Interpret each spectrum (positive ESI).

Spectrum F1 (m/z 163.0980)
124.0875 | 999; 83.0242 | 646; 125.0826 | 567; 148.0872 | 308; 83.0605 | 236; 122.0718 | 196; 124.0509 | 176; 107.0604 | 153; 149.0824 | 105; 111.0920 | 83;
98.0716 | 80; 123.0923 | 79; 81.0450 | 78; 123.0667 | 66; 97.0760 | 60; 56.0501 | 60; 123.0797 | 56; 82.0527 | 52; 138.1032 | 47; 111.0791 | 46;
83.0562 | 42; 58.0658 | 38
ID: Ion formula C8H11N4+; adduct and structure open. Confidence 0.98. Retention 9.4 min.
Annotated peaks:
- 149.0824 = C7H9N4+ loss of CH2
- 125.0826 = C5H9N4+ loss of C3H2
- 124.0875 = C6H10N3+ loss of C2HN
- 122.0718 = C6H8N3+ loss of C2H3N
- 107.0604 = C6H7N2+ loss of C2H4N2
- 98.0716 = C4H8N3+ loss of C4H3N
- 97.0760 = C5H9N2+ loss of C3H2N2
- 83.0605 = C4H7N2+ loss of C4H4N2
- 81.0450 = C4H5N2+ loss of C4H6N2
- 56.0501 = C3H6N+ loss of C5H5N3

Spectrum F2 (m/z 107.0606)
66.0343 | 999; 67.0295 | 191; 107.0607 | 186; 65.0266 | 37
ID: Ion formula C6H7N2+; adduct and structure open. Confidence 0.99. Retention 9.4 min.
Annotated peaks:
- 107.0607 = C6H7N2+ precursor
- 67.0295 = C3H3N2+ loss of C3H4
- 66.0343 = C4H4N+ loss of C2H3N

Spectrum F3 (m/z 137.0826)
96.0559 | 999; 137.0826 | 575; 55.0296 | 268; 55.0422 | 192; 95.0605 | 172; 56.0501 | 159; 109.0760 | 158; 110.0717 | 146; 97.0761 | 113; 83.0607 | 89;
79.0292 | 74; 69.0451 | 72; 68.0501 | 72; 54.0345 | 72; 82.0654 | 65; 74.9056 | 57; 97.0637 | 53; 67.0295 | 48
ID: Ion formula C6H9N4+; adduct and structure open. Confidence 0.99. Retention 9.4 min.
Annotated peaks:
- 137.0826 = C6H9N4+ precursor
- 110.0717 = C5H8N3+ loss of HCN
- 97.0761 = C5H9N2+ loss of CN2
- 96.0559 = C4H6N3+ loss of C2H3N
- 95.0605 = C5H7N2+ loss of CH2N2
- 83.0607 = C4H7N2+ loss of C2H2N2
- 82.0654 = C5H8N+ loss of CHN3
- 79.0292 = C4H3N2+ loss of C2H6N2
- 69.0451 = C3H5N2+ loss of C3H4N2
- 68.0501 = C4H6N+ loss of C2H3N3
- 67.0295 = C3H3N2+ loss of C3H6N2
- 56.0501 = C3H6N+ loss of C3H3N3
- 55.0296 = C2H3N2+ loss of C4H6N2
- 54.0345 = C3H4N+ loss of C3H5N3

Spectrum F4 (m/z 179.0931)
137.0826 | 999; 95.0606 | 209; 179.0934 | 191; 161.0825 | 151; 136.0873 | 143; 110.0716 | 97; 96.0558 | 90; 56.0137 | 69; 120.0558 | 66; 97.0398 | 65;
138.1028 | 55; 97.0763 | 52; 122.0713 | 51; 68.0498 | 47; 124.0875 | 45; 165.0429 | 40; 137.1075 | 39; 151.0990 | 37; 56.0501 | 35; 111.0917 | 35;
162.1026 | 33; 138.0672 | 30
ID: Likely formula C8H10N4O ([M+H]+, ion C8H11N4O+). Confidence 0.83. Retention 9.4 min.
Annotated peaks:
- 179.0934 = C8H11N4O+ precursor
- 161.0825 = C8H9N4+ loss of H2O
- 137.0826 = C6H9N4+ loss of C2H2O
- 136.0873 = C7H10N3+ loss of HNCO
- 124.0875 = C6H10N3+ loss of C2HNO
- 122.0713 = C6H8N3+ loss of C2H3NO
- 120.0558 = C6H6N3+ loss of C2H5NO
- 110.0716 = C5H8N3+ loss of C3H3NO
- 97.0763 = C5H9N2+ loss of C3H2N2O
- 97.0398 = C4H5N2O+ loss of C4H6N2
- 96.0558 = C4H6N3+ loss of C4H5NO
- 95.0606 = C5H7N2+ loss of C3H4N2O
- 68.0498 = C4H6N+ loss of C4H5N3O
- 56.0137 = C2H2NO+ loss of C6H9N3
Structure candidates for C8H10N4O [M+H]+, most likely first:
- N-[(Z)-1-pyrazin-2-ylethylideneamino]acetamide, CC(=O)NN=C(C)c1cnccn1 (11%)
- something else (89%)

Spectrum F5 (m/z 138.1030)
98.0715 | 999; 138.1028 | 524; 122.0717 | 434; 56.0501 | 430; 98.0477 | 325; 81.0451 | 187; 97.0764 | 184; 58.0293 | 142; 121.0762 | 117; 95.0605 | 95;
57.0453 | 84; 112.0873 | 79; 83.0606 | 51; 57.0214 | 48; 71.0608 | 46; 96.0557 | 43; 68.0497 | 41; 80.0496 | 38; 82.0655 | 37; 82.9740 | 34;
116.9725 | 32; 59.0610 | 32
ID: Ion formula C7H12N3+; adduct and structure open. Confidence 1.00. Retention 9.4 min.
Annotated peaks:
- 138.1028 = C7H12N3+ precursor
- 122.0717 = C6H8N3+ loss of CH4
- 121.0762 = C7H9N2+ loss of NH3
- 112.0873 = C5H10N3+ loss of C2H2
- 98.0715 = C4H8N3+ loss of C3H4
- 97.0764 = C5H9N2+ loss of C2H3N
- 96.0557 = C4H6N3+ loss of C3H6
- 95.0605 = C5H7N2+ loss of C2H5N
- 83.0606 = C4H7N2+ loss of C3H5N
- 81.0451 = C4H5N2+ loss of C3H7N
- 71.0608 = C3H7N2+ loss of C4H5N
- 68.0497 = C4H6N+ loss of C3H6N2
- 57.0453 = C2H5N2+ loss of C5H7N
- 56.0501 = C3H6N+ loss of C4H6N2

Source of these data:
Source: Homo sapiens
Acquired on: Q Exactive
Material: tooth crown (enamel and dentin)
Treatment: no bleaching (control)
Method: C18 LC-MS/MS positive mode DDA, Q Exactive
Data set: phase 3 300 human teeth samples
